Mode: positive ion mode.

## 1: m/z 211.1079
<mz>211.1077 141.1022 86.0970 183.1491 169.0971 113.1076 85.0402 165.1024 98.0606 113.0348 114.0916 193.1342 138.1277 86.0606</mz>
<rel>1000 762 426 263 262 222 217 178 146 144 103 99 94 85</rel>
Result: Composition C10H15N2O3+; not identified further. Likely class: Carboxylic acids and derivatives. (p = 0.97). Elutes at 1.5 min.
Assigned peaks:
- 85.0402: C3H5N2O+ (loss of C7H10O2)
- 86.0606: C4H8NO+ (loss of C6H7NO2)
- 86.0970: C5H12N+ (loss of C5H3NO3)
- 98.0606: C5H8NO+ (loss of C5H7NO2)
- 113.0348: C4H5N2O2+ (loss of C6H10O)
- 113.1076: C6H13N2+ (loss of C4H2O3)
- 114.0916: C6H12NO+ (loss of C4H3NO2)
- 141.1022: C7H13N2O+ (loss of C3H2O2)
- 165.1024: C9H13N2O+ (loss of CH2O2)
- 169.0971: C8H13N2O2+ (loss of C2H2O)
- 211.1077: precursor

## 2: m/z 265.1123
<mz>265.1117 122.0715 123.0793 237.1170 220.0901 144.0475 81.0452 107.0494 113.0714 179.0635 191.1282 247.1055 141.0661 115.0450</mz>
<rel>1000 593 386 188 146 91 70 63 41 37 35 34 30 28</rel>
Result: Composition C12H17N4OS+; not identified further. (p = 0.93). Elutes at 1.6 min.
Assigned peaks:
- 81.0452: C4H5N2+ (loss of C8H12N2OS)
- 107.0494: C7H7O+ (loss of C5H10N4S)
- 113.0714: C5H9N2O+ (loss of C7H8N2S)
- 122.0715: C6H8N3+ (loss of C6H9NOS)
- 123.0793: C6H9N3+•
- 144.0475: C6H10NOS+ (loss of C6H7N3)
- 179.0635: C9H11N2S+ (loss of C3H6N2O)
- 191.1282: C10H15N4+ (loss of C2H2OS)
- 220.0901: C11H14N3S+ (loss of CH3NO)
- 237.1170: C11H17N4S+ (loss of CO)
- 265.1117: precursor

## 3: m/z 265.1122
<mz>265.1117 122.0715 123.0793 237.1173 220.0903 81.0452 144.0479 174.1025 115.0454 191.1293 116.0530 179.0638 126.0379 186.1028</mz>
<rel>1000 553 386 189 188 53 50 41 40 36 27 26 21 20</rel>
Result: Composition C12H17N4OS+; not identified further. (p = 0.93). Elutes at 1.6 min.
Assigned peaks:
- 81.0452: C4H5N2+ (loss of C8H12N2OS)
- 116.0530: C5H10NS+ (loss of C7H7N3O)
- 122.0715: C6H8N3+ (loss of C6H9NOS)
- 123.0793: C6H9N3+•
- 144.0479: C6H10NOS+ (loss of C6H7N3)
- 174.1025: C10H12N3+ (loss of C2H5NOS)
- 179.0638: C9H11N2S+ (loss of C3H6N2O)
- 191.1293: C10H15N4+ (loss of C2H2OS)
- 220.0903: C11H14N3S+ (loss of CH3NO)
- 237.1173: C11H17N4S+ (loss of CO)
- 265.1117: precursor

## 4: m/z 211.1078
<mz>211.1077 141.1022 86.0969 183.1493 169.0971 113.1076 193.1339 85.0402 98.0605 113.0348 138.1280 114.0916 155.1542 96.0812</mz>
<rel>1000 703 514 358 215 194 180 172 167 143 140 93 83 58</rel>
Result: Composition C10H15N2O3+; not identified further. (p = 0.97). Elutes at 1.7 min.
Assigned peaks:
- 85.0402: C3H5N2O+ (loss of C7H10O2)
- 86.0969: C5H12N+ (loss of C5H3NO3)
- 96.0812: C6H10N+ (loss of C4H5NO3)
- 98.0605: C5H8NO+ (loss of C5H7NO2)
- 113.0348: C4H5N2O2+ (loss of C6H10O)
- 113.1076: C6H13N2+ (loss of C4H2O3)
- 114.0916: C6H12NO+ (loss of C4H3NO2)
- 141.1022: C7H13N2O+ (loss of C3H2O2)
- 169.0971: C8H13N2O2+ (loss of C2H2O)
- 211.1077: precursor

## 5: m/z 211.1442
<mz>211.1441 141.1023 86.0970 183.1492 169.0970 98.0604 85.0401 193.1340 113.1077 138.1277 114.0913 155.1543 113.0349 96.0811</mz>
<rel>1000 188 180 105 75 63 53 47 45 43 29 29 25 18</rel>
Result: Likely formula C11H18N2O2 ([M+H]+, ion C11H19N2O2+). Likely class: Carboxylic acids and derivatives. (p = 0.93). Elutes at 1.7 min.
Assigned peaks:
- 85.0401: C3H5N2O+ (loss of C8H14O)
- 86.0970: C5H12N+ (loss of C6H7NO2)
- 96.0811: C6H10N+ (loss of C5H9NO2)
- 98.0604: C5H8NO+ (loss of C6H11NO)
- 113.0349: C4H5N2O2+ (loss of C7H14)
- 113.1077: C6H13N2+ (loss of C5H6O2)
- 114.0913: C6H12NO+ (loss of C5H7NO)
- 138.1277: C9H16N+ (loss of C2H3NO2)
- 141.1023: C7H13N2O+ (loss of C4H6O)
- 155.1543: C9H19N2+ (loss of C2O2)
- 169.0970: C8H13N2O2+ (loss of C3H6)
- 183.1492: C10H19N2O+ (loss of CO)
- 193.1340: C11H17N2O+ (loss of H2O)
- 211.1441: precursor

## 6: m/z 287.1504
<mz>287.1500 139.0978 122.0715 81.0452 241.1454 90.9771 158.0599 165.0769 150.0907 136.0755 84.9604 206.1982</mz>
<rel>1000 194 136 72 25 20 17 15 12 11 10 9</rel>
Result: Likely formula C15H18N4O2 ([M+H]+, ion C15H19N4O2+). (p = 0.94). Elutes at 1.7 min.
Assigned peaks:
- 81.0452: C4H5N2+
- 122.0715: C6H8N3+ (loss of C9H11NO2)
- 136.0755: C8H10NO+ (loss of C7H9N3O)
- 139.0978: C6H11N4+ (loss of C9H8O2)
- 150.0907: C9H12NO+ (loss of C6H7N3O)
- 158.0599: C10H8NO+ (loss of C5H11N3O)
- 165.0769: C7H9N4O+ (loss of C8H10O)
- 241.1454: C14H17N4+ (loss of CH2O2)
- 287.1500: precursor
Chance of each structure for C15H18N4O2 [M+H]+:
- Cc1ncc(CNC(=O)C(O)Cc2ccccc2)c(N)n1 (in silico) (23%)
- something else (77%)

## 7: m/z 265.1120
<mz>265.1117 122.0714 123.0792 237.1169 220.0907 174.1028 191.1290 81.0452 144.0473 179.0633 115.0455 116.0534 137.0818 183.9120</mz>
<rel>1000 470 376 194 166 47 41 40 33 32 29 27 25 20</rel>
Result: Composition C12H17N4OS+; not identified further. (p = 0.93). Elutes at 1.8 min.
Assigned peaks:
- 81.0452: C4H5N2+ (loss of C8H12N2OS)
- 116.0534: C5H10NS+ (loss of C7H7N3O)
- 122.0714: C6H8N3+ (loss of C6H9NOS)
- 123.0792: C6H9N3+•
- 137.0818: C6H9N4+ (loss of C6H8OS)
- 144.0473: C6H10NOS+ (loss of C6H7N3)
- 174.1028: C10H12N3+ (loss of C2H5NOS)
- 179.0633: C9H11N2S+ (loss of C3H6N2O)
- 191.1290: C10H15N4+ (loss of C2H2OS)
- 220.0907: C11H14N3S+ (loss of CH3NO)
- 237.1169: C11H17N4S+ (loss of CO)
- 265.1117: precursor

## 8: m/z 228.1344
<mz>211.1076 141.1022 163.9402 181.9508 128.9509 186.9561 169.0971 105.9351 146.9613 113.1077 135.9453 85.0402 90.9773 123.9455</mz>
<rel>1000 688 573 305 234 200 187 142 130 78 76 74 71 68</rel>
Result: Likely formula C10H17N3O3 ([M+H]+, ion C10H18N3O3+). Likely class: Carboxylic acids and derivatives. (p = 0.95). Elutes at 1.8 min.
Assigned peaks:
- 85.0402: C3H5N2O+ (loss of C7H13NO2)
- 113.1077: C6H13N2+ (loss of C4H5NO3)
- 141.1022: C7H13N2O+ (loss of C3H5NO2)
- 169.0971: C8H13N2O2+ (loss of C2H5NO)
- 211.1076: C10H15N2O3+ (loss of NH3)
Chance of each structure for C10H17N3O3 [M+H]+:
- CC(C)CC1NC(=O)C(CC(N)=O)NC1=O (22%)
- Cordycedipeptide A, CCC(C)C1NC(=O)C(CC(N)=O)NC1=O (9%)
- something else (69%)

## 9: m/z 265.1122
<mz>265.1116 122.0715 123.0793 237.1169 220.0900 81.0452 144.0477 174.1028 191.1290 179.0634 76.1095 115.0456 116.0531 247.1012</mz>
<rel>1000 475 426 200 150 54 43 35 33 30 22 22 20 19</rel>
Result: Composition C12H17N4OS+; not identified further. (p = 0.93). Elutes at 1.8 min.
Assigned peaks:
- 81.0452: C4H5N2+ (loss of C8H12N2OS)
- 116.0531: C5H10NS+ (loss of C7H7N3O)
- 122.0715: C6H8N3+ (loss of C6H9NOS)
- 123.0793: C6H9N3+•
- 144.0477: C6H10NOS+ (loss of C6H7N3)
- 174.1028: C10H12N3+ (loss of C2H5NOS)
- 179.0634: C9H11N2S+ (loss of C3H6N2O)
- 191.1290: C10H15N4+ (loss of C2H2OS)
- 220.0900: C11H14N3S+ (loss of CH3NO)
- 237.1169: C11H17N4S+ (loss of CO)
- 265.1116: precursor

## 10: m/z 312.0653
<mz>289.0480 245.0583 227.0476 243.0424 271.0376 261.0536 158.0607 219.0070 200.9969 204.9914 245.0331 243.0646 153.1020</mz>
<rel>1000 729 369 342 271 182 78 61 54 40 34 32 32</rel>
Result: Not annotated. Elutes at 1.8 min.

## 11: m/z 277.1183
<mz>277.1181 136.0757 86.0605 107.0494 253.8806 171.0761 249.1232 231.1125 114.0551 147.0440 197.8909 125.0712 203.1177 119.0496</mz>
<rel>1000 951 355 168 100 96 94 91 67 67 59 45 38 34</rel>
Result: Composition C14H17N2O4+; not identified further. Likely class: Carboxylic acids and derivatives. (p = 1.00). Elutes at 1.9 min.
Assigned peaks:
- 86.0605: C4H8NO+ (loss of C10H9NO3)
- 107.0494: C7H7O+ (loss of C7H10N2O3)
- 114.0551: C5H8NO2+ (loss of C9H9NO2)
- 125.0712: C6H9N2O+ (loss of C8H8O3)
- 136.0757: C8H10NO+ (loss of C6H7NO3)
- 147.0440: C9H7O2+ (loss of C5H10N2O2)
- 171.0761: C7H11N2O3+ (loss of C7H6O)
- 231.1125: C13H15N2O2+ (loss of CH2O2)
- 249.1232: C13H17N2O3+ (loss of CO)
- 277.1181: precursor

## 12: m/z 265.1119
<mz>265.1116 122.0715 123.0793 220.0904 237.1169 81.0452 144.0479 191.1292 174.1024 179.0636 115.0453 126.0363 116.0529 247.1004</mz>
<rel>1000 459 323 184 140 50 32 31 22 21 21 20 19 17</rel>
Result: Composition C12H17N4OS+; not identified further. (p = 0.93). Elutes at 1.9 min.
Assigned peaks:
- 81.0452: C4H5N2+ (loss of C8H12N2OS)
- 116.0529: C5H10NS+ (loss of C7H7N3O)
- 122.0715: C6H8N3+ (loss of C6H9NOS)
- 123.0793: C6H9N3+•
- 126.0363: C6H8NS+ (loss of C6H9N3O)
- 144.0479: C6H10NOS+ (loss of C6H7N3)
- 174.1024: C10H12N3+ (loss of C2H5NOS)
- 179.0636: C9H11N2S+ (loss of C3H6N2O)
- 191.1292: C10H15N4+ (loss of C2H2OS)
- 220.0904: C11H14N3S+ (loss of CH3NO)
- 237.1169: C11H17N4S+ (loss of CO)
- 265.1116: precursor

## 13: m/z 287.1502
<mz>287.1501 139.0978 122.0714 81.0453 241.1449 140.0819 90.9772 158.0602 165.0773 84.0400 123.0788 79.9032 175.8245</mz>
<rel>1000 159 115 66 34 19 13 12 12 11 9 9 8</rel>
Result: Likely formula C15H18N4O2 ([M+H]+, ion C15H19N4O2+). (p = 0.95). Elutes at 2.0 min.
Assigned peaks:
- 81.0453: C4H5N2+
- 122.0714: C6H8N3+ (loss of C9H11NO2)
- 139.0978: C6H11N4+ (loss of C9H8O2)
- 140.0819: C6H10N3O+ (loss of C9H9NO)
- 158.0602: C10H8NO+ (loss of C5H11N3O)
- 165.0773: C7H9N4O+ (loss of C8H10O)
- 241.1449: C14H17N4+ (loss of CH2O2)
- 287.1501: precursor
Chance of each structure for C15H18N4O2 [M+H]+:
- Cc1ncc(CNC(=O)C(O)Cc2ccccc2)c(N)n1 (in silico) (23%)
- something else (77%)

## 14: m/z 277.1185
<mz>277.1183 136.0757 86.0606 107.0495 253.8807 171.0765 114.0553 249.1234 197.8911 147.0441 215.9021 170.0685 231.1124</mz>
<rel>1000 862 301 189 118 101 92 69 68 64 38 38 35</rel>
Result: Composition C14H17N2O4+; not identified further. Likely class: Carboxylic acids and derivatives. (p = 1.00). Elutes at 2.0 min.
Assigned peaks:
- 86.0606: C4H8NO+ (loss of C10H9NO3)
- 107.0495: C7H7O+ (loss of C7H10N2O3)
- 114.0553: C5H8NO2+ (loss of C9H9NO2)
- 136.0757: C8H10NO+ (loss of C6H7NO3)
- 147.0441: C9H7O2+ (loss of C5H10N2O2)
- 171.0765: C7H11N2O3+ (loss of C7H6O)
- 231.1124: C13H15N2O2+ (loss of CH2O2)
- 249.1234: C13H17N2O3+ (loss of CO)
- 277.1183: precursor

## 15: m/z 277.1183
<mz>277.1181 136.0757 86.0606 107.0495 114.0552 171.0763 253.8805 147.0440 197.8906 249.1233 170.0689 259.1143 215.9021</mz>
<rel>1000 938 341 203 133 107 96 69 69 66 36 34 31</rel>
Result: Composition C14H17N2O4+; not identified further. Likely class: Carboxylic acids and derivatives. (p = 1.00). Elutes at 2.1 min.
Assigned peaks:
- 86.0606: C4H8NO+ (loss of C10H9NO3)
- 107.0495: C7H7O+ (loss of C7H10N2O3)
- 114.0552: C5H8NO2+ (loss of C9H9NO2)
- 136.0757: C8H10NO+ (loss of C6H7NO3)
- 147.0440: C9H7O2+ (loss of C5H10N2O2)
- 171.0763: C7H11N2O3+ (loss of C7H6O)
- 249.1233: C13H17N2O3+ (loss of CO)
- 277.1181: precursor

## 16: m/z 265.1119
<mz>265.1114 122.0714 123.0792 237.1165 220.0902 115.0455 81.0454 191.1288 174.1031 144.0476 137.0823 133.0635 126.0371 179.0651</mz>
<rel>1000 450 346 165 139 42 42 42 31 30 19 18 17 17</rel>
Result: Composition C12H17N4OS+; not identified further. (p = 0.93). Elutes at 2.1 min.
Assigned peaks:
- 81.0454: C4H5N2+ (loss of C8H12N2OS)
- 122.0714: C6H8N3+ (loss of C6H9NOS)
- 123.0792: C6H9N3+•
- 137.0823: C6H9N4+ (loss of C6H8OS)
- 144.0476: C6H10NOS+ (loss of C6H7N3)
- 174.1031: C10H12N3+ (loss of C2H5NOS)
- 191.1288: C10H15N4+ (loss of C2H2OS)
- 220.0902: C11H14N3S+ (loss of CH3NO)
- 237.1165: C11H17N4S+ (loss of CO)
- 265.1114: precursor

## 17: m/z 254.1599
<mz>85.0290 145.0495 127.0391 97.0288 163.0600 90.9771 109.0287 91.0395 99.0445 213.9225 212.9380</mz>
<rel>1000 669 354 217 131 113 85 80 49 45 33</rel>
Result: Likely formula C10H20O6 ([M+NH4]+, ion C10H24NO6+). (p = 0.99). Elutes at 2.1 min.
Assigned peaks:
- 85.0290: C4H5O2+ (loss of C6H19NO4)
- 91.0395: C3H7O3+ (loss of C7H17NO3)
- 97.0288: C5H5O2+ (loss of C5H19NO4)
- 99.0445: C5H7O2+ (loss of C5H17NO4)
- 109.0287: C6H5O2+ (loss of C4H19NO4)
- 127.0391: C6H7O3+ (loss of C4H17NO3)
Chance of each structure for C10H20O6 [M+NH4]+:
- Butyl-a-glucopyranoside, CCCCOC1OC(CO)C(O)C(O)C1O (15%)
- 2-butan-2-yloxy-6-(hydroxymethyl)oxane-3,4,5-triol, CCC(C)OC1OC(CO)C(O)C(O)C1O (9%)
- 2-(hydroxymethyl)-6-(2-methylpropoxy)oxane-3,4,5-triol, CC(C)COC1OC(CO)C(O)C(O)C1O (7%)
- n-butyl-beta-d-fructopyranoside, CCCCOC1(CO)OCC(O)C(O)C1O (3%)
- something else (66%)

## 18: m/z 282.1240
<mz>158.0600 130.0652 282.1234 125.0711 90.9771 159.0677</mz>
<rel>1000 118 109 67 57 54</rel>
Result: Likely formula C16H15N3O2 ([M+H]+, ion C16H16N3O2+). (p = 0.99). Elutes at 2.2 min.
Assigned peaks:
- 125.0711: C6H9N2O+ (loss of C10H7NO)
- 130.0652: C9H8N+ (loss of C7H8N2O2)
- 158.0600: C10H8NO+ (loss of C6H8N2O)
- 282.1234: precursor

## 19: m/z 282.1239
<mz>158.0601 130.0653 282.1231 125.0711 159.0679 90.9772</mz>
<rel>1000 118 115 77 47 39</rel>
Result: Likely formula C16H15N3O2 ([M+H]+, ion C16H16N3O2+). Likely class: Quinolines and derivatives. (p = 0.99). Elutes at 2.3 min.
Assigned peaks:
- 125.0711: C6H9N2O+ (loss of C10H7NO)
- 130.0653: C9H8N+ (loss of C7H8N2O2)
- 158.0601: C10H8NO+ (loss of C6H8N2O)
- 282.1231: precursor

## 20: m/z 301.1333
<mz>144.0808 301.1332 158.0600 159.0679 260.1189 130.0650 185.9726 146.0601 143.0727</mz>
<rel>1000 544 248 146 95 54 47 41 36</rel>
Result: Likely formula C20H16N2O ([M+H]+, ion C20H17N2O+). (p = 0.76). Elutes at 2.3 min.
Assigned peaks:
- 130.0650: C9H8N+ (loss of C11H9NO)
- 144.0808: C10H10N+ (loss of C10H7NO)
- 146.0601: C9H8NO+ (loss of C11H9N)
- 158.0600: C10H8NO+ (loss of C10H9N)
- 159.0679: C10H9NO+•
- 301.1332: precursor
Chance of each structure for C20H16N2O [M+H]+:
- OC(Cc1ccnc2ccccc12)c1ccnc2ccccc12 (in silico) (10%)
- something else (90%)

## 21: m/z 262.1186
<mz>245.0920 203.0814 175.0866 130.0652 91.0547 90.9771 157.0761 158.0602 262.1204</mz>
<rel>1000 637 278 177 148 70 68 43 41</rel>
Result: Composition C13H16N3O3+; not identified further. (p = 1.00). Elutes at 2.4 min.
Assigned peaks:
- 91.0547: C7H7+ (loss of C6H9N3O3)
- 130.0652: C9H8N+ (loss of C4H8N2O3)
- 157.0761: C10H9N2+ (loss of C3H7NO3)
- 158.0602: C10H8NO+ (loss of C3H8N2O2)
- 175.0866: C10H11N2O+ (loss of C3H5NO2)
- 203.0814: C11H11N2O2+ (loss of C2H5NO)
- 245.0920: C13H13N2O3+ (loss of NH3)
- 262.1204: precursor

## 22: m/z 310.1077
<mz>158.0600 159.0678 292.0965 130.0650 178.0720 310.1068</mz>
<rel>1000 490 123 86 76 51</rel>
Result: Likely formula C18H15NO4 ([M+H]+, ion C18H16NO4+). (p = 0.94). Elutes at 2.4 min.
Assigned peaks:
- 130.0650: C9H8N+ (loss of C9H8O4)
- 158.0600: C10H8NO+ (loss of C8H8O3)
- 159.0678: C10H9NO+•
- 292.0965: C18H14NO3+ (loss of H2O)
- 310.1068: precursor

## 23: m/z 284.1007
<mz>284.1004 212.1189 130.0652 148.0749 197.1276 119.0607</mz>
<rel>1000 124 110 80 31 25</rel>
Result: Composition C13H15N3NaO3+; not identified further. This ion alone may not settle the call. (p = 0.98). Elutes at 2.5 min.
Assigned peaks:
- 119.0607: C7H7N2+ (loss of C6H8NNaO3)
- 130.0652: C9H8N+ (loss of C4H7N2NaO3)
- 148.0749: C9H10NO+ (loss of C4H5N2NaO2)
- 284.1004: precursor

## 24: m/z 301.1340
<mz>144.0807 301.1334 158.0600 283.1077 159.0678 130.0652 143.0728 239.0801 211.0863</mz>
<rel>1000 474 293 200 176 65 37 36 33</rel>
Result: Likely formula C20H16N2O ([M+H]+, ion C20H17N2O+). (p = 0.76). Elutes at 2.5 min.
Assigned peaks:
- 130.0652: C9H8N+ (loss of C11H9NO)
- 144.0807: C10H10N+ (loss of C10H7NO)
- 158.0600: C10H8NO+ (loss of C10H9N)
- 159.0678: C10H9NO+•
- 301.1334: precursor
Chance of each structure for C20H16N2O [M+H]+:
- OC(Cc1ccnc2ccccc12)c1ccnc2ccccc12 (in silico) (10%)
- something else (90%)

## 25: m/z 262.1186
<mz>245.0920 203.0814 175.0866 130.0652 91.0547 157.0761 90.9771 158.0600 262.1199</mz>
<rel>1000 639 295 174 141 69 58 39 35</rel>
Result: Composition C13H16N3O3+; not identified further. (p = 1.00). Elutes at 2.5 min.
Assigned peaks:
- 91.0547: C7H7+ (loss of C6H9N3O3)
- 130.0652: C9H8N+ (loss of C4H8N2O3)
- 157.0761: C10H9N2+ (loss of C3H7NO3)
- 175.0866: C10H11N2O+ (loss of C3H5NO2)
- 203.0814: C11H11N2O2+ (loss of C2H5NO)
- 245.0920: C13H13N2O3+ (loss of NH3)
- 262.1199: precursor

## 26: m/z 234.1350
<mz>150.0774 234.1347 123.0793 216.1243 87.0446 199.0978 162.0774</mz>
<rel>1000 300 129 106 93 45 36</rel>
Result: Likely formula C11H15N5O ([M+H]+, ion C11H16N5O+). Likely class: Imidazopyrimidines. (p = 0.97). Elutes at 2.5 min.
Assigned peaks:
- 123.0793: C6H9N3+•
- 150.0774: C6H8N5+ (loss of C5H8O)
- 199.0978: C11H11N4+ (loss of H2O + NH3)
- 216.1243: C11H14N5+ (loss of H2O)
- 234.1347: precursor
Chance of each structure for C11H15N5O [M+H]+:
- 2-methyl-4-[(9-methylpurin-6-yl)amino]but-2-en-1-ol, CC(=CCNc1ncnc2c1ncn2C)CO (30%)
- 2-methyl-4-[(7-methylpurin-6-yl)amino]but-2-en-1-ol, CC(=CCNc1ncnc2ncn(C)c12)CO (4%)
- CC(=CCNc1ncn(C)c2ncnc1-2)CO (in silico) (4%)
- CC(=CCN(C)c1ncnc2nc[nH]c12)CO (in silico) (3%)
- something else (59%)

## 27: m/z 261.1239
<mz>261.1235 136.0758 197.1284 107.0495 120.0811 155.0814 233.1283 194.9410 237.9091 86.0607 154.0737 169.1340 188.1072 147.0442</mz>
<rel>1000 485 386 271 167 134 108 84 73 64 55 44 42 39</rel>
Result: Composition C14H17N2O3+; not identified further. Likely class: Carboxylic acids and derivatives. (p = 1.00). Elutes at 2.5 min.
Assigned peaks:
- 86.0607: C4H8NO+ (loss of C10H9NO2)
- 107.0495: C7H7O+ (loss of C7H10N2O2)
- 120.0811: C8H10N+ (loss of C6H7NO3)
- 136.0758: C8H10NO+ (loss of C6H7NO2)
- 147.0442: C9H7O2+ (loss of C5H10N2O)
- 154.0737: C7H10N2O2+•
- 155.0814: C7H11N2O2+ (loss of C7H6O)
- 188.1072: C12H14NO+ (loss of C2H3NO2)
- 233.1283: C13H17N2O2+ (loss of CO)
- 261.1235: precursor

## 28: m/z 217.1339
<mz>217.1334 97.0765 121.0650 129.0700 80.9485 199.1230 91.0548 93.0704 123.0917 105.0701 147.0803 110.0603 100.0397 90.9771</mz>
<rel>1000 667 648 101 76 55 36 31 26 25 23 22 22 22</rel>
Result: Composition C13H17N2O+; not identified further. (p = 0.99). Elutes at 2.6 min.
Assigned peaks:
- 91.0548: C7H7+ (loss of C6H10N2O)
- 93.0704: C7H9+ (loss of C6H8N2O)
- 97.0765: C5H9N2+ (loss of C8H8O)
- 121.0650: C8H9O+ (loss of C5H8N2)
- 129.0700: C10H9+ (loss of C3H8N2O)
- 199.1230: C13H15N2+ (loss of H2O)
- 217.1334: precursor

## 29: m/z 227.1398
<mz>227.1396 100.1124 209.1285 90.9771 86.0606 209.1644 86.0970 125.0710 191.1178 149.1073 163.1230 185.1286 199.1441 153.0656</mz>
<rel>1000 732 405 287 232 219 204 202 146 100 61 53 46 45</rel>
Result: Likely formula C11H18N2O3 ([M+H]+, ion C11H19N2O3+). Likely class: Carboxylic acids and derivatives. (p = 0.98). Elutes at 2.6 min.
Assigned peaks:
- 86.0606: C4H8NO+ (loss of C7H11NO2)
- 86.0970: C5H12N+ (loss of C6H7NO3)
- 100.1124: C6H14N+ (loss of C5H5NO3)
- 125.0710: C6H9N2O+ (loss of C5H10O2)
- 149.1073: C9H13N2+ (loss of C2H6O3)
- 153.0656: C7H9N2O2+ (loss of C4H10O)
- 163.1230: C10H15N2+ (loss of CH2O2 + H2O)
- 185.1286: C9H17N2O2+ (loss of C2H2O)
- 191.1178: C11H15N2O+ (loss of 2 H2O)
- 199.1441: C10H19N2O2+ (loss of CO)
- 209.1285: C11H17N2O2+ (loss of H2O)
- 227.1396: precursor

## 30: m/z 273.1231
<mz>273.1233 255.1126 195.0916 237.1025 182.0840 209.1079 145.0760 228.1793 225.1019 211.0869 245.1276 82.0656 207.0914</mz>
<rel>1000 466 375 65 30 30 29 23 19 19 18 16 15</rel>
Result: Likely formula C15H16N2O3 ([M+H]+, ion C15H17N2O3+). Likely class: Harmala alkaloids. (p = 0.96). Elutes at 2.7 min.
Assigned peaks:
- 145.0760: C9H9N2+ (loss of C6H8O3)
- 195.0916: C13H11N2+ (loss of C2H6O3)
- 209.1079: C14H13N2+ (loss of CH2O2 + H2O)
- 211.0869: C13H11N2O+ (loss of C2H6O2)
- 225.1019: C14H13N2O+ (loss of CH4O2)
- 237.1025: C15H13N2O+ (loss of 2 H2O)
- 255.1126: C15H15N2O2+ (loss of H2O)
- 273.1233: precursor
Chance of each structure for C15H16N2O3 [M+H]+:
- OCC(O)C(O)Cc1nccc2c1[nH]c1ccccc12 (in silico) (19%)
- 4-(9H-Pyrido[3,4-b]indol-1-yl)-1,2,4-butanetriol, OCC(O)CC(O)c1nccc2c1[nH]c1ccccc12 (4%)
- something else (77%)

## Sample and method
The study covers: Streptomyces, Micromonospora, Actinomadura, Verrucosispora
MS platform: Q Exactive
Preparation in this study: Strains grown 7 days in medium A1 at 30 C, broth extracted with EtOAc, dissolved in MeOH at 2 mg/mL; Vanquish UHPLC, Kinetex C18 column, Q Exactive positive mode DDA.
Medium: medium A1
Material: bacterial culture crude extract
Strain: PTE-027
Method: Q Exactive, C18, positive mode
Extract: ethyl acetate
Time: 7 days
Data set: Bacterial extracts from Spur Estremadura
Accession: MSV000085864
